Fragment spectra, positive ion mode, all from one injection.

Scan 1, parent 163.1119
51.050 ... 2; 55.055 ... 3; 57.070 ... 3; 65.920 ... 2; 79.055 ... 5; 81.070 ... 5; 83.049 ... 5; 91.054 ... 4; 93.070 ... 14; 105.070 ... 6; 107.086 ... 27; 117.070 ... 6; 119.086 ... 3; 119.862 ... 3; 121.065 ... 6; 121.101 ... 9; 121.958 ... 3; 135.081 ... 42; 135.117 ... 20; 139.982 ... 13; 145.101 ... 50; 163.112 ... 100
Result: Composition C11H15O+; not identified further. (p = 1.00). RT = 8.4 min.
Fragment ions: 163.112 = C11H15O+ (precursor) | 145.101 = C11H13+ (H2O lost) | 135.117 = C10H15+ (CO lost) | 135.081 = C9H11O+ (C2H4 lost) | 121.065 = C8H9O+ (C3H6 lost) | 119.086 = C9H11+ (C2H4O lost) | 117.070 = C9H9+ (C2H6O lost) | 107.086 = C8H11+ (C3H4O lost) | 105.070 = C8H9+ (C3H6O lost) | 93.070 = C7H9+ (C4H6O lost) | 91.054 = C7H7+ (C4H8O lost) | 83.049 = C5H7O+ (C6H8 lost) | 81.070 = C6H9+ (C5H6O lost) | 79.055 = C6H7+ (C5H8O lost) | 57.070 = C4H9+ | 55.055 = C4H7+

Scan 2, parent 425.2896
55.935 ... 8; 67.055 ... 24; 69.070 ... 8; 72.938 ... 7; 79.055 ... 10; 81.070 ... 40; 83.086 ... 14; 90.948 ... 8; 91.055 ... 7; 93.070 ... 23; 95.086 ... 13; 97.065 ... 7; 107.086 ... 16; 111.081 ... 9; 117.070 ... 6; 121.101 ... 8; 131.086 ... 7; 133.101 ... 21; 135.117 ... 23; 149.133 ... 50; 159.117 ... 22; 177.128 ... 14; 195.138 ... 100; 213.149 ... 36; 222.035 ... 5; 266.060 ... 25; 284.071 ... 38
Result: Composition C24H41O6+; not identified further. (p = 0.97). RT = 8.2 min.
Fragment ions: 213.149 = C12H21O3+ | 195.138 = C12H19O2+ | 177.128 = C12H17O+ | 159.117 = C12H15+ | 149.133 = C11H17+ | 135.117 = C10H15+ | 133.101 = C10H13+ | 131.086 = C10H11+ | 117.070 = C9H9+ | 111.081 = C7H11O+ | 107.086 = C8H11+ | 97.065 = C6H9O+ | 95.086 = C7H11+ | 93.070 = C7H9+ | 91.055 = C7H7+ | 83.086 = C6H11+ | 81.070 = C6H9+ | 79.055 = C6H7+ | 69.070 = C5H9+ | 67.055 = C5H7+

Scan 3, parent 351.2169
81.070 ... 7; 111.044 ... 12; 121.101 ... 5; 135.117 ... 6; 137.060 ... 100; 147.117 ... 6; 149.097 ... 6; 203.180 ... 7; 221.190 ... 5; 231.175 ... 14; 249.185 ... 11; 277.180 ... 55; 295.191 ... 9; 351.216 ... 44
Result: Composition C20H31O5+; not identified further. (p = 0.99). RT = 8.8 min.
Fragment ions: 351.216 = C20H31O5+ (precursor) | 295.191 = C17H27O4+ (C3H4O lost) | 277.180 = C17H25O3+ (C3H6O2 lost) | 249.185 = C16H25O2+ | 231.175 = C16H23O+ | 221.190 = C15H25O+ | 203.180 = C15H23+ | 149.097 = C10H13O+ | 147.117 = C11H15+ | 137.060 = C8H9O2+ | 135.117 = C10H15+ | 111.044 = C6H7O2+ | 81.070 = C6H9+

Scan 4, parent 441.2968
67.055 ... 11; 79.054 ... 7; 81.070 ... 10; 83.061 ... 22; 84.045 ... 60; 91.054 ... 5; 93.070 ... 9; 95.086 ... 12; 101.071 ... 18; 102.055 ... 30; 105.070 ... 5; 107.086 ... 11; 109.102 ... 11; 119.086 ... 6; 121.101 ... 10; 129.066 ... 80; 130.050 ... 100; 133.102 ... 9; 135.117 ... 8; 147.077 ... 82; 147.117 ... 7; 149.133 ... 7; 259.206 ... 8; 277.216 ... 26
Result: Likely formula C23H40N2O6 ([M+H]+, ion C23H41N2O6+). (p = 0.91). RT = 8.3 min.
Fragment ions: 277.216 = C18H29O2+ | 259.206 = C18H27O+ | 149.133 = C11H17+ | 147.117 = C11H15+ | 147.077 = C5H11N2O3+ | 135.117 = C10H15+ | 133.102 = C10H13+ | 130.050 = C5H8NO3+ | 129.066 = C5H9N2O2+ | 119.086 = C9H11+ | 109.102 = C8H13+ | 107.086 = C8H11+ | 105.070 = C8H9+ | 102.055 = C4H8NO2+ | 101.071 = C4H9N2O+ | 95.086 = C7H11+ | 93.070 = C7H9+ | 91.054 = C7H7+ | 84.045 = C4H6NO+ | 83.061 = C4H7N2+ | 81.070 = C6H9+ | 79.054 = C6H7+ | 67.055 = C5H7+

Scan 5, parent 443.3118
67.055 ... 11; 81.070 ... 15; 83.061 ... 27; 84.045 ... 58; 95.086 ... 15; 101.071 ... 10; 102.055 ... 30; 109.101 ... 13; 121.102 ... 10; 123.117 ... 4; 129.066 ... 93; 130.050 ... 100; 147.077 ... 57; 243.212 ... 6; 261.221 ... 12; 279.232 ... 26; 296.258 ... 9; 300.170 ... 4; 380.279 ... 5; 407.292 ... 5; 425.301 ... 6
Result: Likely formula C23H42N2O6 ([M+H]+, ion C23H43N2O6+). Class: Carboxylic acids and derivatives. (p = 0.94). RT = 8.9 min.
Fragment ions: 425.301 = C23H41N2O5+ (H2O lost) | 407.292 = C23H39N2O4+ (2 H2O lost) | 380.279 = C22H38NO4+ (CH5NO2 lost) | 296.258 = C18H34NO2+ | 279.232 = C18H31O2+ | 261.221 = C18H29O+ | 243.212 = C18H27+ | 147.077 = C5H11N2O3+ | 130.050 = C5H8NO3+ | 129.066 = C5H9N2O2+ | 123.117 = C9H15+ | 109.101 = C8H13+ | 102.055 = C4H8NO2+ | 101.071 = C4H9N2O+ | 95.086 = C7H11+ | 84.045 = C4H6NO+ | 83.061 = C4H7N2+ | 81.070 = C6H9+ | 67.055 = C5H7+

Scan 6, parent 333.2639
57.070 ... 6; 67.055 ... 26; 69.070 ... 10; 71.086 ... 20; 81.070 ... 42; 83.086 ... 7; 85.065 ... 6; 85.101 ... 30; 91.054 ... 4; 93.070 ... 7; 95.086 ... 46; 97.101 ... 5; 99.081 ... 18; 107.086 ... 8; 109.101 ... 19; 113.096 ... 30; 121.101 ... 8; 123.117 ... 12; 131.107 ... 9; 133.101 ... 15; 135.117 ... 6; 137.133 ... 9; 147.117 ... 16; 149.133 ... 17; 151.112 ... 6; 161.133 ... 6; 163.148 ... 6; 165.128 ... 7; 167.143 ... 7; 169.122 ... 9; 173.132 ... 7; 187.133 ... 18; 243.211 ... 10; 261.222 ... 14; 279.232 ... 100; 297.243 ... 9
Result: Likely formula C18H36O5 ([M+H]+, ion C18H37O5+). Class: Fatty Acyls. (p = 0.97). RT = 8.9 min.
Possible structures for C18H36O5 [M+H]+ (probability): CCCCCC(O)C(O)CC(O)CCCCCCCCC(=O)O (in silico), p=0.05 | 9,10,13-trihydroxystearic acid, CCCCCC(O)CCC(O)C(O)CCCCCCCC(=O)O, p=0.04 | 9,12,13-trihydroxyoctadecanoic acid, CCCCCC(O)C(O)CCC(O)CCCCCCCC(=O)O (in silico), p=0.03 | other, p=0.88
Fragment ions: 297.243 = C18H33O3+ (2 H2O lost) | 279.232 = C18H31O2+ (3 H2O lost) | 261.222 = C18H29O+ (H8O4 lost) | 243.211 = C18H27+ (H10O5 lost) | 187.133 = C10H19O3+ | 173.132 = C13H17+ | 169.122 = C10H17O2+ | 167.143 = C11H19O+ | 165.128 = C11H17O+ | 163.148 = C12H19+ | 161.133 = C12H17+ | 151.112 = C10H15O+ | 149.133 = C11H17+ | 147.117 = C11H15+ | 137.133 = C10H17+ | 135.117 = C10H15+ | 133.101 = C10H13+ | 131.107 = C7H15O2+ | 123.117 = C9H15+ | 113.096 = C7H13O+ | 109.101 = C8H13+ | 107.086 = C8H11+ | 99.081 = C6H11O+ | 97.101 = C7H13+ | 95.086 = C7H11+ | 93.070 = C7H9+ | 91.054 = C7H7+ | 85.101 = C6H13+ | 85.065 = C5H9O+ | 83.086 = C6H11+ | 81.070 = C6H9+ | 71.086 = C5H11+ | 69.070 = C5H9+ | 67.055 = C5H7+ | 57.070 = C4H9+

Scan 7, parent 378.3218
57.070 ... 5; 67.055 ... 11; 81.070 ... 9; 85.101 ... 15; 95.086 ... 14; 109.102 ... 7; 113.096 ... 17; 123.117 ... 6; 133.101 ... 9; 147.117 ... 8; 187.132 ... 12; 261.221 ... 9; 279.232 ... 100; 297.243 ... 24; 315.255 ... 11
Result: Composition C20H44NO5+; not identified further. Class: Fatty Acyls. (p = 0.94). RT = 8.9 min.
Fragment ions: 297.243 = C18H33O3+ (C2H11NO2 lost) | 279.232 = C18H31O2+ (C2H13NO3 lost) | 261.221 = C18H29O+ | 147.117 = C11H15+ | 133.101 = C10H13+ | 123.117 = C9H15+ | 113.096 = C7H13O+ | 109.102 = C8H13+ | 95.086 = C7H11+ | 85.101 = C6H13+ | 81.070 = C6H9+ | 67.055 = C5H7+ | 57.070 = C4H9+

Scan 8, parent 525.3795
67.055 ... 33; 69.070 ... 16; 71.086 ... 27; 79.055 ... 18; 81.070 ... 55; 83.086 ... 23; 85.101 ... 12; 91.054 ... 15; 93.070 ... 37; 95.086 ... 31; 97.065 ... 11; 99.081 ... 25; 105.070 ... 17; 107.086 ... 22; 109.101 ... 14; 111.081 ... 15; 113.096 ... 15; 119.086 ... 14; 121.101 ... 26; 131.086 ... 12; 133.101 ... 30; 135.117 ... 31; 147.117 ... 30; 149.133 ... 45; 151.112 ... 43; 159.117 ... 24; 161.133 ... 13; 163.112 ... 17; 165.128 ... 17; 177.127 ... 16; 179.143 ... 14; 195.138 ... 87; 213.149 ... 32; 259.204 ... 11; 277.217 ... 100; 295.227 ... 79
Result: Composition C30H53O7+; not identified further. Another ion of the same compound would help confirm this. (p = 0.93). RT = 8.2 min.
Fragment ions: 295.227 = C18H31O3+ | 277.217 = C18H29O2+ | 213.149 = C12H21O3+ | 195.138 = C12H19O2+ | 179.143 = C12H19O+ | 177.127 = C12H17O+ | 165.128 = C11H17O+ | 163.112 = C11H15O+ | 161.133 = C12H17+ | 159.117 = C12H15+ | 151.112 = C10H15O+ | 149.133 = C11H17+ | 147.117 = C11H15+ | 135.117 = C10H15+ | 133.101 = C10H13+ | 131.086 = C10H11+ | 119.086 = C9H11+ | 113.096 = C7H13O+ | 111.081 = C7H11O+ | 109.101 = C8H13+ | 107.086 = C8H11+ | 105.070 = C8H9+ | 99.081 = C6H11O+ | 97.065 = C6H9O+ | 95.086 = C7H11+ | 93.070 = C7H9+ | 91.054 = C7H7+ | 85.101 = C6H13+ | 83.086 = C6H11+ | 81.070 = C6H9+ | 79.055 = C6H7+ | 71.086 = C5H11+ | 69.070 = C5H9+ | 67.055 = C5H7+

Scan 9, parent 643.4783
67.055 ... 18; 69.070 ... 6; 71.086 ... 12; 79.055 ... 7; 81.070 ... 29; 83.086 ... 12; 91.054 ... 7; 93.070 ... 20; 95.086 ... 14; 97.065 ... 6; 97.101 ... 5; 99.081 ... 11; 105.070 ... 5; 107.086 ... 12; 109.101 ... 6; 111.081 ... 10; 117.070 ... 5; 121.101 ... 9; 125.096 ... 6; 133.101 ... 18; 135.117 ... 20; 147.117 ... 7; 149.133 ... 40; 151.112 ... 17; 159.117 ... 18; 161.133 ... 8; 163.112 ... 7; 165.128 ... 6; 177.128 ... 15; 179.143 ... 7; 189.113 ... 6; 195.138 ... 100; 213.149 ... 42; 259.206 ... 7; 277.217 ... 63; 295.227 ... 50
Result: Composition C36H67O9+; not identified further. Another ion of the same compound would help confirm this. (p = 0.93). RT = 8.2 min.
Fragment ions: 295.227 = C18H31O3+ | 277.217 = C18H29O2+ | 259.206 = C18H27O+ | 213.149 = C12H21O3+ | 195.138 = C12H19O2+ | 189.113 = C9H17O4+ | 179.143 = C12H19O+ | 177.128 = C12H17O+ | 165.128 = C11H17O+ | 163.112 = C11H15O+ | 161.133 = C12H17+ | 159.117 = C12H15+ | 151.112 = C10H15O+ | 149.133 = C11H17+ | 147.117 = C11H15+ | 135.117 = C10H15+ | 133.101 = C10H13+ | 125.096 = C8H13O+ | 117.070 = C9H9+ | 111.081 = C7H11O+ | 109.101 = C8H13+ | 107.086 = C8H11+ | 105.070 = C8H9+ | 99.081 = C6H11O+ | 97.101 = C7H13+ | 97.065 = C6H9O+ | 95.086 = C7H11+ | 93.070 = C7H9+ | 91.054 = C7H7+ | 83.086 = C6H11+ | 81.070 = C6H9+ | 79.055 = C6H7+ | 71.086 = C5H11+ | 69.070 = C5H9+ | 67.055 = C5H7+

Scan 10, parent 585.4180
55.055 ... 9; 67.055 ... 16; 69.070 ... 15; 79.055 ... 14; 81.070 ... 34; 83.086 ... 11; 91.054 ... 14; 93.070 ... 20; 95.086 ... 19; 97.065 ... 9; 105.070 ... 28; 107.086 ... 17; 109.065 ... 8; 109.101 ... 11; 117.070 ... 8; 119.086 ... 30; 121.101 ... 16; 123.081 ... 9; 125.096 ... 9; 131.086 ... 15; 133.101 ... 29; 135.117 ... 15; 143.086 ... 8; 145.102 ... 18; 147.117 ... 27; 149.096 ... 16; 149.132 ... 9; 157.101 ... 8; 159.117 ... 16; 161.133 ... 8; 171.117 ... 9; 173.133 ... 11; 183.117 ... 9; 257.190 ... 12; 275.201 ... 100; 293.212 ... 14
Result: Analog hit: alisol A 24-acetate | CC(=O)OC(C(O)CC(C)C1=C2CC(O)C3C4(C)CCC(=O)C(C)(C)C4CCC3(C)C2(C)CC1)C(C)(C)O | [M+H-H2O]+ | delta +70.0419 | +C4H6O. That gives C36H57O6+. The link is tentative. RT = 7.8 min.
Fragment ions: 257.190 = C18H25O+ | 173.133 = C13H17+ | 171.117 = C13H15+ | 161.133 = C12H17+ | 159.117 = C12H15+ | 157.101 = C12H13+ | 149.132 = C11H17+ | 149.096 = C10H13O+ | 147.117 = C11H15+ | 145.102 = C11H13+ | 143.086 = C11H11+ | 135.117 = C10H15+ | 133.101 = C10H13+ | 131.086 = C10H11+ | 125.096 = C8H13O+ | 123.081 = C8H11O+ | 119.086 = C9H11+ | 117.070 = C9H9+ | 109.101 = C8H13+ | 109.065 = C7H9O+ | 107.086 = C8H11+ | 105.070 = C8H9+ | 97.065 = C6H9O+ | 95.086 = C7H11+ | 93.070 = C7H9+ | 91.054 = C7H7+ | 81.070 = C6H9+ | 79.055 = C6H7+ | 69.070 = C5H9+ | 67.055 = C5H7+ | 55.055 = C4H7+

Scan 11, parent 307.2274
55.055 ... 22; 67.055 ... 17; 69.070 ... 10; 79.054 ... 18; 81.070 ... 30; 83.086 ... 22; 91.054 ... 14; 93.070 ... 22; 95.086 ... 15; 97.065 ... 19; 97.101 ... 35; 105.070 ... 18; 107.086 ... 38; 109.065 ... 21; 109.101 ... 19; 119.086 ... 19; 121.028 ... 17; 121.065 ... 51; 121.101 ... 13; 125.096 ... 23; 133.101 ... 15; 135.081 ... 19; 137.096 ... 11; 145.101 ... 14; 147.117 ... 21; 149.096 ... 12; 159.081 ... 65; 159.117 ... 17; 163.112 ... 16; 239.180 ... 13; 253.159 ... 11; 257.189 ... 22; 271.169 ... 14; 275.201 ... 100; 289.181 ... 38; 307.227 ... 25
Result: Composition C19H31O3+; not identified further. (p = 1.00). RT = 9.1 min.
Fragment ions: 307.227 = C19H31O3+ (precursor) | 275.201 = C18H27O2+ (CH4O lost) | 257.189 = C18H25O+ (CH6O2 lost) | 239.180 = C18H23+ (CH8O3 lost) | 163.112 = C11H15O+ | 159.117 = C12H15+ | 159.081 = C11H11O+ | 149.096 = C10H13O+ | 147.117 = C11H15+ | 145.101 = C11H13+ | 137.096 = C9H13O+ | 135.081 = C9H11O+ | 133.101 = C10H13+ | 125.096 = C8H13O+ | 121.065 = C8H9O+ | 121.028 = C7H5O2+ | 119.086 = C9H11+ | 109.101 = C8H13+ | 109.065 = C7H9O+ | 107.086 = C8H11+ | 105.070 = C8H9+ | 97.101 = C7H13+ | 97.065 = C6H9O+ | 95.086 = C7H11+ | 93.070 = C7H9+ | 91.054 = C7H7+ | 83.086 = C6H11+ | 81.070 = C6H9+ | 79.054 = C6H7+ | 69.070 = C5H9+ | 67.055 = C5H7+ | 55.055 = C4H7+

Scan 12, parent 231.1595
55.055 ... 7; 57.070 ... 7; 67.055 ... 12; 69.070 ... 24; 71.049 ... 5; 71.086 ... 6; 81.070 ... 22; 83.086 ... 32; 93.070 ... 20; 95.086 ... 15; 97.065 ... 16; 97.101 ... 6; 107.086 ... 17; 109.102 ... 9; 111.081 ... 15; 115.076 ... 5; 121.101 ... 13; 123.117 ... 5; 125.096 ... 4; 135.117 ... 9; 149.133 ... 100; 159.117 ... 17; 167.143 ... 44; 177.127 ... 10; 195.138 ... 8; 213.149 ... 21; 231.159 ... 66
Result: Likely formula C12H22O4 ([M+H]+, ion C12H23O4+). Class: Fatty Acyls. (p = 0.97). RT = 8.5 min.
Possible structures for C12H22O4 [M+H]+ (probability): Dodecanedioic acid, O=C(O)CCCCCCCCCCC(=O)O, p=0.39 | other, p=0.61
Fragment ions: 231.159 = C12H23O4+ (precursor) | 213.149 = C12H21O3+ (H2O lost) | 195.138 = C12H19O2+ (2 H2O lost) | 177.127 = C12H17O+ (3 H2O lost) | 167.143 = C11H19O+ (CH2O2 + H2O lost) | 159.117 = C12H15+ (H8O4 lost) | 149.133 = C11H17+ (CH6O4 lost) | 135.117 = C10H15+ (C2H8O4 lost) | 125.096 = C8H13O+ | 123.117 = C9H15+ | 115.076 = C6H11O2+ | 111.081 = C7H11O+ | 109.102 = C8H13+ | 107.086 = C8H11+ | 97.101 = C7H13+ | 97.065 = C6H9O+ | 95.086 = C7H11+ | 93.070 = C7H9+ | 83.086 = C6H11+ | 81.070 = C6H9+ | 71.086 = C5H11+ | 71.049 = C4H7O+ | 69.070 = C5H9+ | 67.055 = C5H7+ | 57.070 = C4H9+ | 55.055 = C4H7+

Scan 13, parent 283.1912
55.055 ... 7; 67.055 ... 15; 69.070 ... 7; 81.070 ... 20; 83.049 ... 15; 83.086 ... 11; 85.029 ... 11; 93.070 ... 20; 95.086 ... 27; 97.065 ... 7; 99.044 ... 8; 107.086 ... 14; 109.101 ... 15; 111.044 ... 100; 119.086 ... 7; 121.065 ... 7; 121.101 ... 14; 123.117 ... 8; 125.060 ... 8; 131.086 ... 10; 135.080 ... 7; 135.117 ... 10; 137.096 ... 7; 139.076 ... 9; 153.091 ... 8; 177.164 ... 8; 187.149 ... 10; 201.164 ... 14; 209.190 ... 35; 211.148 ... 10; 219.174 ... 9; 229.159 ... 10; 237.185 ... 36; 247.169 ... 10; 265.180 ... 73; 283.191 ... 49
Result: Composition C16H27O4+; not identified further. (p = 1.00). RT = 9.5 min.
Fragment ions: 283.191 = C16H27O4+ (precursor) | 265.180 = C16H25O3+ (H2O lost) | 247.169 = C16H23O2+ (2 H2O lost) | 237.185 = C15H25O2+ (CH2O2 lost) | 229.159 = C16H21O+ (3 H2O lost) | 219.174 = C15H23O+ (CH2O2 + H2O lost) | 211.148 = C16H19+ (H8O4 lost) | 209.190 = C14H25O+ (C2H2O3 lost) | 201.164 = C15H21+ (CH6O4 lost) | 187.149 = C14H19+ (C2H8O4 lost) | 177.164 = C13H21+ | 153.091 = C9H13O2+ | 139.076 = C8H11O2+ | 137.096 = C9H13O+ | 135.117 = C10H15+ | 135.080 = C9H11O+ | 131.086 = C10H11+ | 125.060 = C7H9O2+ | 123.117 = C9H15+ | 121.065 = C8H9O+ | 119.086 = C9H11+ | 111.044 = C6H7O2+ | 109.101 = C8H13+ | 107.086 = C8H11+ | 99.044 = C5H7O2+ | 97.065 = C6H9O+ | 95.086 = C7H11+ | 93.070 = C7H9+ | 85.029 = C4H5O2+ | 83.086 = C6H11+ | 83.049 = C5H7O+ | 81.070 = C6H9+ | 69.070 = C5H9+ | 67.055 = C5H7+ | 55.055 = C4H7+

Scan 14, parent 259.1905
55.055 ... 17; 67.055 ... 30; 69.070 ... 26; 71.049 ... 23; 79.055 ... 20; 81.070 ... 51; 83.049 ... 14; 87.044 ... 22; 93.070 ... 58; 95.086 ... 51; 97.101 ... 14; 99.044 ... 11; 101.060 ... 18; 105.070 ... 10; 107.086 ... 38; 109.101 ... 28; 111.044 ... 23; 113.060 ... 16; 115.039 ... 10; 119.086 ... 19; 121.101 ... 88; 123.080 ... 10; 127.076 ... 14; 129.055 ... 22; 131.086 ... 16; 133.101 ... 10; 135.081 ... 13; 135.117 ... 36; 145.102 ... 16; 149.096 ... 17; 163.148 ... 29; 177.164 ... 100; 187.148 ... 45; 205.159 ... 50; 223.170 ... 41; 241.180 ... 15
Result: Likely formula C14H26O4 ([M+H]+, ion C14H27O4+). (p = 0.90). RT = 8.4 min.
Fragment ions: 241.180 = C14H25O3+ (H2O lost) | 223.170 = C14H23O2+ (2 H2O lost) | 205.159 = C14H21O+ (3 H2O lost) | 187.148 = C14H19+ (H8O4 lost) | 177.164 = C13H21+ (CH6O4 lost) | 163.148 = C12H19+ (C2H8O4 lost) | 145.102 = C11H13+ | 135.117 = C10H15+ | 135.081 = C9H11O+ | 133.101 = C10H13+ | 131.086 = C10H11+ | 129.055 = C6H9O3+ | 127.076 = C7H11O2+ | 123.080 = C8H11O+ | 119.086 = C9H11+ | 115.039 = C5H7O3+ | 113.060 = C6H9O2+ | 111.044 = C6H7O2+ | 109.101 = C8H13+ | 107.086 = C8H11+ | 105.070 = C8H9+ | 101.060 = C5H9O2+ | 99.044 = C5H7O2+ | 97.101 = C7H13+ | 95.086 = C7H11+ | 93.070 = C7H9+ | 87.044 = C4H7O2+ | 83.049 = C5H7O+ | 81.070 = C6H9+ | 79.055 = C6H7+ | 71.049 = C4H7O+ | 69.070 = C5H9+ | 67.055 = C5H7+ | 55.055 = C4H7+

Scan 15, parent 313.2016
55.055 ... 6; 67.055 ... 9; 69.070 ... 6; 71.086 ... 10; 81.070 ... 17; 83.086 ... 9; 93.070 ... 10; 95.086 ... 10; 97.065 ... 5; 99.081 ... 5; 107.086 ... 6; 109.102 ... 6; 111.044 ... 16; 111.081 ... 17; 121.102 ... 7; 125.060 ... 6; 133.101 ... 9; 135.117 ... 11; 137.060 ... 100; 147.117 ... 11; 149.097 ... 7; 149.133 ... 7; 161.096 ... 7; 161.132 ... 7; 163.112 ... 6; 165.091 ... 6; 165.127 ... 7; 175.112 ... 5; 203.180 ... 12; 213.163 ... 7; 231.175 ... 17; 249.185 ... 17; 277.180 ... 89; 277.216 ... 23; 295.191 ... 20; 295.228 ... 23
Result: Likely formula C17H28O5 ([M+H]+, ion C17H29O5+). (p = 0.92). RT = 9.5 min.
Possible structures for C17H28O5 [M+H]+ (probability): 11-(2-hydroxy-3,4-dimethyl-5-oxofuran-2-yl)undecanoic acid, CC1=C(C)C(O)(CCCCCCCCCCC(=O)O)OC1=O, p=0.46 | other, p=0.54
Fragment ions: 295.191 = C17H27O4+ (H2O lost) | 277.180 = C17H25O3+ (2 H2O lost) | 249.185 = C16H25O2+ (CH2O2 + H2O lost) | 231.175 = C16H23O+ (CH6O4 lost) | 203.180 = C15H23+ | 165.127 = C11H17O+ | 165.091 = C10H13O2+ | 163.112 = C11H15O+ | 161.132 = C12H17+ | 161.096 = C11H13O+ | 149.133 = C11H17+ | 149.097 = C10H13O+ | 147.117 = C11H15+ | 137.060 = C8H9O2+ | 135.117 = C10H15+ | 133.101 = C10H13+ | 125.060 = C7H9O2+ | 111.081 = C7H11O+ | 111.044 = C6H7O2+ | 109.102 = C8H13+ | 107.086 = C8H11+ | 99.081 = C6H11O+ | 97.065 = C6H9O+ | 95.086 = C7H11+ | 93.070 = C7H9+ | 83.086 = C6H11+ | 81.070 = C6H9+ | 71.086 = C5H11+ | 69.070 = C5H9+ | 67.055 = C5H7+ | 55.055 = C4H7+

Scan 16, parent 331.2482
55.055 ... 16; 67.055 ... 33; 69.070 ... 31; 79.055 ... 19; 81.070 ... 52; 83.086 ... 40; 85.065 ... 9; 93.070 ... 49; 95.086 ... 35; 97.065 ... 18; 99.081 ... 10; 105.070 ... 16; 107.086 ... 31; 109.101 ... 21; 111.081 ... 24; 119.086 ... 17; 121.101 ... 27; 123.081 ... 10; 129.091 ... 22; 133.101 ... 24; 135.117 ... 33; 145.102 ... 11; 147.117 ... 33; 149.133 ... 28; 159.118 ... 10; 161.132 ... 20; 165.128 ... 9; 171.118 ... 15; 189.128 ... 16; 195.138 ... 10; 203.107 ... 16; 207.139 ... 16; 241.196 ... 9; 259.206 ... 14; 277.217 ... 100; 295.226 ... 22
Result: Likely formula C18H34O5 ([M+H]+, ion C18H35O5+). Class: Fatty Acyls. (p = 0.98). RT = 8.6 min.
Fragment ions: 295.226 = C18H31O3+ (2 H2O lost) | 277.217 = C18H29O2+ (3 H2O lost) | 259.206 = C18H27O+ (H8O4 lost) | 241.196 = C18H25+ (H10O5 lost) | 171.118 = C13H15+ | 165.128 = C11H17O+ | 161.132 = C12H17+ | 159.118 = C12H15+ | 149.133 = C11H17+ | 147.117 = C11H15+ | 145.102 = C11H13+ | 135.117 = C10H15+ | 133.101 = C10H13+ | 129.091 = C7H13O2+ | 123.081 = C8H11O+ | 119.086 = C9H11+ | 111.081 = C7H11O+ | 109.101 = C8H13+ | 107.086 = C8H11+ | 105.070 = C8H9+ | 99.081 = C6H11O+ | 97.065 = C6H9O+ | 95.086 = C7H11+ | 93.070 = C7H9+ | 85.065 = C5H9O+ | 83.086 = C6H11+ | 81.070 = C6H9+ | 79.055 = C6H7+ | 69.070 = C5H9+ | 67.055 = C5H7+ | 55.055 = C4H7+

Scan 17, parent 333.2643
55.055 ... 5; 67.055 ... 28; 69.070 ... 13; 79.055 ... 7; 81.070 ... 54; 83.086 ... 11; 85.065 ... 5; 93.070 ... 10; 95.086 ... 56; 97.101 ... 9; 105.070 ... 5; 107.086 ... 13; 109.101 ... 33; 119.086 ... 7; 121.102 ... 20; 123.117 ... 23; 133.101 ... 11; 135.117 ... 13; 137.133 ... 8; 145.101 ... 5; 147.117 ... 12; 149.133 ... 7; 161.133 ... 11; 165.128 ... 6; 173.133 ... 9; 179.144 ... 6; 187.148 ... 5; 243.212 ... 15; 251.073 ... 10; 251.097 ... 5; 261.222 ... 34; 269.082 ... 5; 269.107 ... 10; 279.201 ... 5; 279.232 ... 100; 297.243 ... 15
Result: Likely formula C18H36O5 ([M+H]+, ion C18H37O5+). (p = 0.97). RT = 8.1 min.
Possible structures for C18H36O5 [M+H]+ (probability): CCCCCC(O)C(O)CC(O)CCCCCCCCC(=O)O (in silico), p=0.05 | 9,10,13-trihydroxystearic acid, CCCCCC(O)CCC(O)C(O)CCCCCCCC(=O)O, p=0.04 | 9,12,13-trihydroxyoctadecanoic acid, CCCCCC(O)C(O)CCC(O)CCCCCCCC(=O)O (in silico), p=0.03 | other, p=0.88
Fragment ions: 297.243 = C18H33O3+ (2 H2O lost) | 279.232 = C18H31O2+ (3 H2O lost) | 261.222 = C18H29O+ (H8O4 lost) | 243.212 = C18H27+ (H10O5 lost) | 179.144 = C12H19O+ | 173.133 = C13H17+ | 165.128 = C11H17O+ | 161.133 = C12H17+ | 149.133 = C11H17+ | 147.117 = C11H15+ | 145.101 = C11H13+ | 137.133 = C10H17+ | 135.117 = C10H15+ | 133.101 = C10H13+ | 123.117 = C9H15+ | 119.086 = C9H11+ | 109.101 = C8H13+ | 107.086 = C8H11+ | 105.070 = C8H9+ | 97.101 = C7H13+ | 95.086 = C7H11+ | 93.070 = C7H9+ | 85.065 = C5H9O+ | 83.086 = C6H11+ | 81.070 = C6H9+ | 79.055 = C6H7+ | 69.070 = C5H9+ | 67.055 = C5H7+ | 55.055 = C4H7+

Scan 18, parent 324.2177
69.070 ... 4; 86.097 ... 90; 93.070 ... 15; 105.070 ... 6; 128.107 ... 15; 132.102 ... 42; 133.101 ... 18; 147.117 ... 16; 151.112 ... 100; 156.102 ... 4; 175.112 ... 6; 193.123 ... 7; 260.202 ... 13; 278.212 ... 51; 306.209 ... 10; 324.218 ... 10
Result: Neutral formula C18H29NO4 ([M+H]+); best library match JA-L-Ile, SMILES CCC=CCC1C(=O)CCC1CC(=O)NC(C(=O)O)C(C)CC. Stereochemistry is not determined. RT = 8.8 min.
Fragment ions: 324.218 = C18H30NO4+ (precursor) | 278.212 = C17H28NO2+ (CH2O2 lost) | 260.202 = C17H26NO+ (CH2O2 + H2O lost) | 193.123 = C12H17O2+ | 175.112 = C12H15O+ | 156.102 = C8H14NO2+ | 151.112 = C10H15O+ | 147.117 = C11H15+ | 133.101 = C10H13+ | 132.102 = C6H14NO2+ | 128.107 = C7H14NO+ | 105.070 = C8H9+ | 93.070 = C7H9+ | 86.097 = C5H12N+ | 69.070 = C5H9+

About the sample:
Mass spectrometer: Q Exactive
Extract: methanol-water 4:1
Method: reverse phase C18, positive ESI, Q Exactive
Material: Lettuce
Study: Burger ingredients common human diet
Keywords: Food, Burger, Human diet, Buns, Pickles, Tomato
